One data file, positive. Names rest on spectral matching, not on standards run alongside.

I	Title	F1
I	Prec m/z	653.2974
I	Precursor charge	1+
- '607.2551' '100' "C35H35N4O6+"
- '608.2578' '38'
- '547.2339' '30' "C33H31N4O4+"
- '548.2380' '16' "C30H34N3O7+"
- '653.2938' '15' "C37H41N4O7+ (precursor)"
- '609.2600' '8'
- '593.2757' '8' "C35H37N4O5+"
- '454.1764' '7' "C27H24N3O4+"
- '534.2256' '7'
- '519.2390' '6'
- '475.2140' '6'
- '368.1808' '6' "C17H26N3O6+"
- '403.1905' '5'
- '475.2433' '5' "C25H35N2O7+"
- '225.1438' '5' "C8H21N2O5+"
- '487.2223' '5' "C29H31N2O5+"
- '476.2139' '5'
- '506.2289' '5' "C28H32N3O6+"
- '446.2079' '5' "C26H28N3O4+"
- '431.1892' '4'
- '416.1613' '4' "C24H22N3O4+"
- '504.2211' '4'
- '489.1901' '4'
- '457.1939' '4'
- '237.1379' '4'
- '430.1763' '4'
- '549.2535' '3'
- '575.2371' '3'
Call: Ion C37H41N4O7+, likely [M+H]+ of C37H40N4O7; structure open. Likely class: Tetrapyrroles and derivatives. (p = 0.94). Elutes at 525 s.

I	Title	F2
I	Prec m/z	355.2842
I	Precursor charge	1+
- '263.2373' '100' "C18H31O+"
- '245.2264' '66' "C18H29+"
- '337.2750' '46' "C21H37O3+"
- '355.2827' '42' "C21H39O4+ (precursor)"
- '95.0849' '41' "C7H11+"
- '81.0701' '31' "C6H9+"
- '109.1005' '23' "C8H13+"
- '264.2437' '23'
- '246.2307' '21'
- '179.1810' '14'
- '175.1460' '12'
- '135.1199' '11'
- '165.1642' '11' "C12H21+"
- '123.1172' '10' "C9H15+"
- '163.1470' '10'
- '331.3069' '10'
- '189.1650' '9'
- '111.1153' '9'
- '119.0866' '9'
- '83.0839' '7'
- '353.2081' '7'
- '125.1327' '6' "C9H17+"
- '111.0822' '6'
- '338.2857' '6'
- '161.1334' '6' "C12H17+"
- '225.1635' '6'
- '120.9007' '5'
- '132.0439' '5'
Call: C21H38O4, [M+H]+: MG 18:2 or an isomer (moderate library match). The chain is known only by its carbons and double bonds. Compound class: monoacylglycerol. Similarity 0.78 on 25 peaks. Elutes at 526 s.

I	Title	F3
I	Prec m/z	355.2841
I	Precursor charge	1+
- '263.2367' '100' "C18H31O+"
- '245.2264' '67' "C18H29+"
- '337.2731' '33' "C21H37O3+"
- '95.0855' '22' "C7H11+"
- '355.2841' '22' "C21H39O4+ (precursor)"
- '264.2387' '22'
- '123.1161' '19' "C9H15+"
- '81.0704' '19' "C6H9+"
- '109.1015' '18' "C8H13+"
- '83.0854' '16' "C6H11+"
- '135.1173' '14' "C10H15+"
- '161.1323' '13' "C12H17+"
- '147.1148' '11'
- '97.1008' '10' "C7H13+"
- '163.1480' '10' "C12H19+"
- '107.0875' '10'
- '338.2801' '9'
- '179.1801' '9' "C13H23+"
- '121.1023' '8'
- '133.1033' '8'
- '149.1327' '7' "C11H17+"
- '99.0800' '6' "C6H11O+"
- '155.1425' '6' "C10H19O+"
- '246.2330' '5'
- '119.0861' '5' "C9H11+"
- '151.1490' '5' "C11H19+"
- '93.0695' '4' "C7H9+"
- '139.1095' '4'
Call: Lipid MG 18:2 (C21H38O4, [M+H]+), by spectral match. The chain is known only by its carbons and double bonds. Elutes at 526 s.

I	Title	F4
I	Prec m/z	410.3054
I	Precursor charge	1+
- '121.0647' '100' "C8H9O+"
- '410.3047' '82' "C27H40NO2+ (precursor)"
- '152.1066' '47' "C9H14NO+"
- '135.1160' '15' "C10H15+"
- '122.0671' '14'
- '150.0937' '11'
- '81.0699' '10' "C6H9+"
- '133.1036' '9'
- '217.1961' '9' "C16H25+"
- '95.0854' '8' "C7H11+"
- '241.1970' '7'
- '107.0912' '6'
- '131.0832' '6'
- '259.2079' '6'
- '288.1893' '5'
- '162.1350' '4'
- '259.0950' '4'
- '335.1634' '4'
- '93.0685' '4'
- '105.0702' '4' "C8H9+"
- '178.1629' '4'
- '291.1623' '4'
- '378.3380' '4'
- '149.1075' '4'
- '199.1488' '4'
- '253.1037' '4'
- '359.7047' '4'
- '355.2452' '4'
Call: Composition C27H40NO2+; not identified further. (p = 0.99). Elutes at 529 s.

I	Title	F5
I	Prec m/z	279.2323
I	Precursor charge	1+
- '279.2333' '100' "C18H31O2+ (precursor)"
- '81.0702' '48' "C6H9+"
- '95.0856' '44' "C7H11+"
- '109.1017' '42' "C8H13+"
- '123.1173' '28' "C9H15+"
- '137.1316' '17' "C10H17+"
- '243.2127' '12'
- '165.1276' '8' "C11H17O+"
- '261.2254' '8'
- '97.0990' '7'
- '191.1434' '6' "C13H19O+"
- '135.1135' '6'
- '195.1365' '5'
- '83.0853' '5' "C6H11+"
- '96.0885' '5'
- '237.1865' '5'
- '151.1475' '5' "C11H19+"
- '107.0857' '5' "C8H11+"
- '163.1095' '4'
- '159.1190' '4'
- '124.1200' '4'
- '121.0988' '4'
- '187.1468' '4'
- '110.1043' '4'
- '93.0664' '4'
- '109.0629' '3'
- '82.0742' '3'
- '163.1453' '3'
Call: Composition C18H31O2+; not identified further. (p = 1.00). Elutes at 530 s.

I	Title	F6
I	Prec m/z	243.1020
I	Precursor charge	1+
- '243.1027' '100' "C15H15O3+ (precursor)"
- '189.0548' '75' "C11H9O3+"
- '131.0495' '38' "C9H7O+"
- '159.0425' '25'
- '187.0401' '23'
- '201.0552' '19' "C12H9O3+"
- '213.0538' '16' "C13H9O3+"
- '175.0388' '15' "C10H7O3+"
- '197.0623' '9'
- '171.0456' '7'
- '153.0699' '7' "C12H9+"
- '227.0730' '6'
- '173.0608' '6'
- '145.0646' '6' "C10H9O+"
- '190.0576' '6'
- '200.0461' '6'
- '185.0648' '6'
- '161.0584' '5'
- '115.0539' '5' "C9H7+"
- '211.0696' '5'
- '213.0935' '5'
- '155.0834' '4'
- '128.0602' '4'
- '215.0693' '4' "C13H11O3+"
- '210.0702' '4'
- '172.0907' '3'
- '105.0717' '3'
- '164.0625' '3'
Call: Composition C15H15O3+; not identified further. Likely class: Coumarins and derivatives. (p = 1.00). Elutes at 546 s.

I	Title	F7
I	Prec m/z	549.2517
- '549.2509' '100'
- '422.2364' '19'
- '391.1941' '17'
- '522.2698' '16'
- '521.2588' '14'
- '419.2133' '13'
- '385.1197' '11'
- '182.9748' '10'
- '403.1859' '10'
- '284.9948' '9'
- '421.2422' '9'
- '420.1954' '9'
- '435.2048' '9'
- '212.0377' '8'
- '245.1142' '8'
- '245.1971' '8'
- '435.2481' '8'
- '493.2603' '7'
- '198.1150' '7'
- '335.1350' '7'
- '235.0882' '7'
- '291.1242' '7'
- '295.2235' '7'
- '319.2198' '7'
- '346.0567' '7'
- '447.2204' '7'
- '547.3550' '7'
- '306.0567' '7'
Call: Unknown. Elutes at 547 s.

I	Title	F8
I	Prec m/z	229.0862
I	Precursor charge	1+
- '229.0865' '100' "C14H13O3+ (precursor)"
- '175.0392' '17' "C10H7O3+"
- '213.0545' '10' "C13H9O3+"
- '214.0629' '6' "C13H10O3+•"
- '187.0401' '6'
- '211.0758' '5' "C14H11O2+"
- '159.0448' '4' "C10H7O2+"
- '158.0717' '3' "C11H10O+•"
- '188.0423' '2'
- '147.0438' '2' "C9H7O2+"
- '131.0497' '2' "C9H7O+"
- '187.0752' '2' "C12H11O2+"
- '201.0548' '2' "C12H9O3+"
- '155.0838' '2'
- '201.0904' '2' "C13H13O2+"
- '199.0399' '2' "C12H7O3+"
- '117.0701' '2' "C9H9+"
- '171.0447' '1' "C11H7O2+"
- '176.0421' '1'
- '185.0610' '1'
- '215.0629' '1'
- '145.0635' '1'
- '186.0626' '1'
- '173.0603' '1' "C11H9O2+"
- '173.0970' '1' "C12H13O+"
- '183.0819' '1'
- '227.0717' '1'
- '184.0843' '1'
Call: Composition C14H13O3+; not identified further. (p = 1.00). Elutes at 557 s.

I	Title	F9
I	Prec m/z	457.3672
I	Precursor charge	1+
- '439.3569' '100' "C30H47O2+"
- '421.3484' '82' "C30H45O+"
- '455.3538' '48'
- '422.3611' '31'
- '440.3624' '31'
- '229.0833' '24'
- '121.1018' '18' "C9H13+"
- '437.3689' '16'
- '137.0973' '15'
- '215.1454' '14'
- '403.3368' '14' "C30H43+"
- '147.1186' '14'
- '145.1010' '13' "C11H13+"
- '173.1316' '13' "C13H17+"
- '190.1639' '12'
- '91.0541' '11' "C7H7+"
- '159.1124' '11'
- '449.6578' '10'
- '203.1780' '10'
- '175.1467' '10'
- '127.0188' '9'
- '201.1647' '9' "C15H21+"
- '283.2011' '9'
- '109.1007' '9' "C8H13+"
- '419.3250' '8'
- '107.0861' '8' "C8H11+"
- '172.1247' '8'
- '186.0948' '8'
Call: Composition C30H49O3+; not identified further. (p = 1.00). Elutes at 558 s.
Ranked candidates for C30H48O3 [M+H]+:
- 0.20 niloticin, CC(CC(O)C1OC1(C)C)C1CCC2(C)C3=CCC4C(C)(C)C(=O)CCC4(C)C3CCC12C
- 0.05 Meliastatin 5, C=C(C)C(O)CCC(C)C1C(O)CC2(C)C3=CCC4C(C)(C)C(=O)CCC4(C)C3CCC12C
- 0.75 not listed

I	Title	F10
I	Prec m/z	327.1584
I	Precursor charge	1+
- '327.1591' '100' "C20H23O4+ (precursor)"
- '271.0956' '31' "C16H15O4+"
- '239.0704' '30' "C15H11O3+"
- '297.1129' '25' "C18H17O4+"
- '241.0490' '22' "C14H9O4+"
- '285.1129' '13' "C17H17O4+"
- '227.0765' '9'
- '259.0948' '9'
- '255.0630' '8'
- '253.0838' '8'
- '213.0536' '7' "C13H9O3+"
- '286.1191' '7' "C17H18O4+•"
- '225.0865' '7'
- '256.0688' '7'
- '109.1022' '6'
- '167.0843' '6'
- '185.0591' '6' "C12H9O2+"
- '190.0565' '5'
- '200.0459' '5' "C12H8O3+•"
- '217.0473' '5'
- '266.0775' '5'
- '325.2151' '5'
- '281.1223' '5'
- '270.0837' '5'
- '240.0747' '5'
- '241.0876' '4'
- '298.1210' '4' "C18H18O4+•"
- '243.0611' '4'
Call: Ion C20H23O4+, likely [M+H]+ of C20H22O4; structure open. (p = 0.94). Elutes at 562 s.
Ranked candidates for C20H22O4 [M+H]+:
- 0.29 Dentatin, C=CC(C)(C)c1c2c(c(OC)c3ccc(=O)oc13)C=CC(C)(C)O2
- 0.17 C=CC(C)(C)c1c(OC)c2c(c3ccc(=O)oc13)OC(C)(C)C=C2
- 0.54 not listed

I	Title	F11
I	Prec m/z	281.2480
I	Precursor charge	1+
- '263.2359' '100' "C18H31O+"
- '97.1010' '96' "C7H13+"
- '83.0858' '93' "C6H11+"
- '245.2290' '82'
- '95.0853' '64' "C7H11+"
- '111.1172' '42' "C8H15+"
- '121.1024' '38'
- '246.2325' '35'
- '109.1012' '33' "C8H13+"
- '135.1171' '33' "C10H15+"
- '149.1310' '32'
- '165.1254' '30'
- '133.1014' '28' "C10H13+"
- '119.0876' '27'
- '161.1333' '27'
- '264.2426' '26'
- '175.1465' '25'
- '247.2413' '25'
- '84.0877' '24'
- '137.1319' '23' "C10H17+"
- '189.1641' '23'
- '81.0700' '22' "C6H9+"
- '137.0968' '21' "C9H13O+"
- '139.1134' '21'
- '151.1127' '21' "C10H15O+"
- '153.1284' '21'
- '281.2461' '21' "C18H33O2+ (precursor)"
- '123.0826' '17'
Call: Composition C18H33O2+; not identified further. Likely class: Fatty Acyls. Possibly formed in the source. (p = 1.00). Elutes at 567 s.

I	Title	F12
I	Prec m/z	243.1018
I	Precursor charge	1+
- '243.1025' '100' "C15H15O3+ (precursor)"
- '189.0552' '78' "C11H9O3+"
- '131.0487' '42' "C9H7O+"
- '187.0384' '19' "C11H7O3+"
- '201.0518' '15'
- '159.0410' '10'
- '175.0367' '9'
- '185.0587' '8' "C12H9O2+"
- '213.0910' '8' "C14H13O2+"
- '173.0577' '7'
- '145.0654' '7' "C10H9O+"
- '177.0553' '6' "C10H9O3+"
- '155.0830' '6'
- '172.0514' '5'
- '169.0629' '5'
- '183.0802' '5' "C13H11O+"
- '190.0592' '5'
- '197.0614' '4'
- '127.0532' '4'
- '171.0412' '4'
- '214.0659' '4'
- '160.0448' '4'
- '143.0478' '4'
- '185.0947' '3'
- '202.0586' '3'
- '159.0803' '3' "C11H11O+"
- '199.0689' '3'
- '211.0751' '3' "C14H11O2+"
Call: Composition C15H15O3+; not identified further. Likely class: Coumarins and derivatives. (p = 1.00). Elutes at 578 s.

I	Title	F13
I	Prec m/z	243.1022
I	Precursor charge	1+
- '243.1012' '100' "C15H15O3+ (precursor)"
- '189.0538' '89' "C11H9O3+"
- '131.0505' '28'
- '187.0394' '26' "C11H7O3+"
- '175.0397' '18' "C10H7O3+"
- '201.0538' '14' "C12H9O3+"
- '173.0571' '13'
- '211.0704' '9'
- '185.0590' '8' "C12H9O2+"
- '213.0911' '7' "C14H13O2+"
- '177.0571' '6'
- '129.0698' '6' "C10H9+"
- '190.0586' '6'
- '200.0743' '5'
- '200.0437' '5'
- '186.1045' '5'
- '182.0729' '4'
- '157.0661' '4'
- '143.0459' '4'
- '165.0761' '4'
- '181.0610' '4'
- '202.0636' '4'
- '203.0658' '4'
- '197.0626' '4'
- '176.0434' '3'
- '187.1105' '3'
- '173.0918' '3'
- '215.0731' '3'
Call: Composition C15H15O3+; not identified further. Likely class: Coumarins and derivatives. (p = 1.00). Elutes at 582 s.

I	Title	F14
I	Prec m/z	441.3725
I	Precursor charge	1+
- '441.3726' '100' "C30H49O2+ (precursor)"
- '219.1739' '93' "C15H23O+"
- '423.3618' '56' "C30H47O+"
- '405.3520' '38' "C30H45+"
- '137.1326' '30' "C10H17+"
- '177.1630' '23' "C13H21+"
- '439.3572' '23'
- '424.3670' '22'
- '95.0858' '18' "C7H11+"
- '189.1619' '15'
- '175.1461' '14'
- '135.1149' '14'
- '406.3519' '13'
- '220.1805' '12'
- '205.1952' '11' "C15H25+"
- '161.1313' '11'
- '81.0714' '11'
- '109.1013' '10' "C8H13+"
- '123.1157' '10'
- '201.1651' '10'
- '147.1162' '10' "C11H15+"
- '245.2271' '9' "C18H29+"
- '191.1801' '9' "C14H23+"
- '119.0856' '9' "C9H11+"
- '235.1693' '9' "C15H23O2+"
- '121.1008' '8' "C9H13+"
- '289.2200' '8'
- '107.0850' '8' "C8H11+"
Call: Ion C30H49O2+, likely [M+H]+ of C30H48O2; structure open. (p = 0.94). Elutes at 584 s.

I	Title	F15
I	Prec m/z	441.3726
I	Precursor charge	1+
- '423.3614' '100' "C30H47O+"
- '441.3730' '86' "C30H49O2+ (precursor)"
- '405.3514' '44' "C30H45+"
- '219.1726' '26'
- '235.1693' '24' "C15H23O2+"
- '424.3648' '21'
- '109.1003' '20' "C8H13+"
- '406.3578' '18' "C30H46+•"
- '95.0851' '17' "C7H11+"
- '203.1819' '13'
- '147.1165' '12' "C11H15+"
- '133.1028' '12'
- '175.1490' '12' "C13H19+"
- '231.1743' '12' "C16H23O+"
- '439.3162' '12'
- '123.1154' '12'
- '171.1161' '12' "C13H15+"
- '119.0847' '12' "C9H11+"
- '163.1475' '11' "C12H19+"
- '191.1792' '11' "C14H23+"
- '121.1022' '11'
- '135.1183' '10'
- '187.1471' '10' "C14H19+"
- '213.1653' '10'
- '137.1318' '10' "C10H17+"
- '191.1415' '9'
- '229.1935' '9'
- '81.0683' '9'
Call: Ion C30H49O2+, likely [M+H]+ of C30H48O2; structure open. (p = 0.95). Elutes at 586 s.

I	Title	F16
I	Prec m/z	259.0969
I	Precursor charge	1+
- '259.0970' '100' "C15H15O4+ (precursor)"
- '229.0492' '37' "C13H9O4+"
- '205.0499' '15' "C11H9O4+"
- '217.0488' '12' "C12H9O4+"
- '189.0542' '11' "C11H9O3+"
- '201.0546' '9' "C12H9O3+"
- '227.0706' '9' "C14H11O3+"
- '257.2498' '7'
- '244.0706' '6'
- '213.0546' '4' "C13H9O3+"
- '228.0771' '4' "C14H12O3+•"
- '241.0873' '4'
- '202.0578' '4'
- '193.0508' '4'
- '198.0676' '3'
- '174.0304' '3'
- '171.0809' '3' "C12H11O+"
- '202.0336' '3'
- '230.0597' '3'
- '243.0677' '3'
- '161.0599' '2' "C10H9O2+"
- '103.0793' '2'
- '173.0611' '2'
- '203.0701' '2' "C12H11O3+"
- '218.0892' '2'
- '218.0448' '2'
- '215.0372' '2'
- '203.0317' '2'
Call: Composition C15H15O4+; not identified further. (p = 1.00). Elutes at 595 s.

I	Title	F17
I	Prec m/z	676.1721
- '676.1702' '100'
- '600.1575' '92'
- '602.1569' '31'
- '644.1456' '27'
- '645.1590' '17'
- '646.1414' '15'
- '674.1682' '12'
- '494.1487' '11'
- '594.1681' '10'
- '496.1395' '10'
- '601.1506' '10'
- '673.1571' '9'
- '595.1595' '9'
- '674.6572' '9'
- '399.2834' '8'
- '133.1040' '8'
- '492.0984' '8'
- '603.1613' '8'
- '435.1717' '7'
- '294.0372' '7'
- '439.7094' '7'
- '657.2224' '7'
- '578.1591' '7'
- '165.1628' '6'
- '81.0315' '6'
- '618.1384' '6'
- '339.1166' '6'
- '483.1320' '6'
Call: No annotation. Elutes at 602 s.

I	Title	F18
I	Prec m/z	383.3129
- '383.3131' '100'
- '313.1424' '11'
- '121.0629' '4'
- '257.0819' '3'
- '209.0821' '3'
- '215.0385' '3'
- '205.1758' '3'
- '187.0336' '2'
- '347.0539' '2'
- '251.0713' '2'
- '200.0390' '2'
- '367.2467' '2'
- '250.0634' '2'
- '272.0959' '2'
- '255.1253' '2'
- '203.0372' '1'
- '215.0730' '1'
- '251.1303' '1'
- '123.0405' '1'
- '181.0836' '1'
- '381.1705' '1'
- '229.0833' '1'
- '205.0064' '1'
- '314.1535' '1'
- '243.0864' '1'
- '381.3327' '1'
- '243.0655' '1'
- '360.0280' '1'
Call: Not annotated. Elutes at 604 s.

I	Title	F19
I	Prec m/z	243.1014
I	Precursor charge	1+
- '243.1018' '100' "C15H15O3+ (precursor)"
- '189.0538' '56' "C11H9O3+"
- '131.0484' '28' "C9H7O+"
- '201.0549' '13' "C12H9O3+"
- '187.0403' '13'
- '159.0421' '12'
- '173.0602' '10' "C11H9O2+"
- '147.0437' '9' "C9H7O2+"
- '175.0365' '9'
- '176.0452' '6'
- '199.0398' '6' "C12H7O3+"
- '215.0757' '5'
- '115.0545' '5' "C9H7+"
- '185.0565' '5'
- '213.0540' '5' "C13H9O3+"
- '117.0685' '4'
- '132.0492' '4'
- '161.0591' '4' "C10H9O2+"
- '178.0571' '4'
- '133.0277' '4' "C8H5O2+"
- '145.0671' '4'
- '202.0582' '3'
- '200.0740' '3'
- '199.0778' '3'
- '159.0838' '3'
- '227.0739' '3'
- '166.8638' '3'
- '144.0532' '3'
Call: Composition C15H15O3+; not identified further. Likely class: Coumarins and derivatives. (p = 1.00). Elutes at 614 s.

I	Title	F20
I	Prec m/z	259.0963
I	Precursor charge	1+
- '259.0960' '100' "C15H15O4+ (precursor)"
- '229.0491' '12' "C13H9O4+"
- '217.0487' '7' "C12H9O4+"
- '205.0492' '6' "C11H9O4+"
- '189.0539' '6' "C11H9O3+"
- '227.0699' '5' "C14H11O3+"
- '201.0532' '3'
- '244.0740' '2' "C14H12O4+•"
- '203.0342' '2' "C11H7O4+"
- '131.0019' '2'
- '217.1487' '2'
- '217.0894' '2'
- '203.0656' '2'
- '199.0759' '2' "C13H11O2+"
- '161.0596' '2' "C10H9O2+"
- '231.0634' '2'
- '173.0593' '2' "C11H9O2+"
- '243.0653' '2' "C14H11O4+"
- '228.0708' '2'
- '149.0127' '1'
- '174.0309' '1' "C10H6O3+•"
- '208.1377' '1'
- '202.0245' '1'
- '230.0549' '1'
- '206.0497' '1'
- '171.0792' '1'
- '226.1488' '1'
- '172.0788' '1'
Call: Composition C15H15O4+; not identified further. (p = 1.00). Elutes at 615 s.

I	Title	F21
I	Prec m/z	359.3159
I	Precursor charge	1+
- '341.3061' '100' "C21H41O3+"
- '267.2685' '66' "C18H35O+"
- '95.0850' '28' "C7H11+"
- '85.1006' '25' "C6H13+"
- '342.3078' '20'
- '123.1166' '16' "C9H15+"
- '83.0845' '15' "C6H11+"
- '97.1014' '15' "C7H13+"
- '109.1015' '14' "C8H13+"
- '268.2723' '12'
- '81.0692' '9' "C6H9+"
- '249.2601' '7'
- '75.0441' '7' "C3H7O2+"
- '137.1320' '6' "C10H17+"
- '111.1172' '6' "C8H15+"
- '99.1165' '5' "C7H15+"
- '127.1496' '5'
- '125.1326' '4' "C9H17+"
- '285.2888' '4'
- '259.0948' '3'
- '151.1466' '3'
- '141.1640' '3'
- '286.2760' '2'
- '152.1540' '2'
- '96.0894' '2'
- '250.2644' '2'
- '303.2888' '2'
- '169.1934' '2'
Call: Level 3: C21H42O4 | [M+H]+ | MG 18:0 or isomer. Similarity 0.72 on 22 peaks. Elutes at 616 s.

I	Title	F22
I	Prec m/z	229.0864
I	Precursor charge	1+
- '229.0869' '100' "C14H13O3+ (precursor)"
- '175.0383' '11' "C10H7O3+"
- '213.0553' '10' "C13H9O3+"
- '214.0612' '5'
- '185.0585' '4'
- '187.0408' '4'
- '147.0434' '3' "C9H7O2+"
- '159.0436' '3' "C10H7O2+"
- '176.0408' '3'
- '211.0754' '3' "C14H11O2+"
- '131.0503' '2'
- '169.0656' '2' "C12H9O+"
- '201.0549' '2' "C12H9O3+"
- '183.0806' '2' "C13H11O+"
- '189.0542' '1' "C11H9O3+"
- '155.0856' '1' "C12H11+"
- '197.0611' '1'
- '129.0688' '1'
- '187.0768' '1'
- '186.0666' '1' "C12H10O2+•"
- '227.0717' '1'
- '188.0423' '1'
- '173.0601' '1' "C11H9O2+"
- '171.0476' '1'
- '200.0469' '1'
- '119.0487' '1' "C8H7O+"
- '115.0521' '1'
- '201.0947' '1'
Call: Composition C14H13O3+; not identified further. Possibly formed in the source. (p = 1.00). Elutes at 622 s.

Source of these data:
Source: Citrus sinensis
Mass spectrometer: maXis 4G
Preparation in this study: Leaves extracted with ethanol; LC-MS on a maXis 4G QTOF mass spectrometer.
Extract: ethanol
Method: maXis 4G LC-MS
Material: leaf
Title: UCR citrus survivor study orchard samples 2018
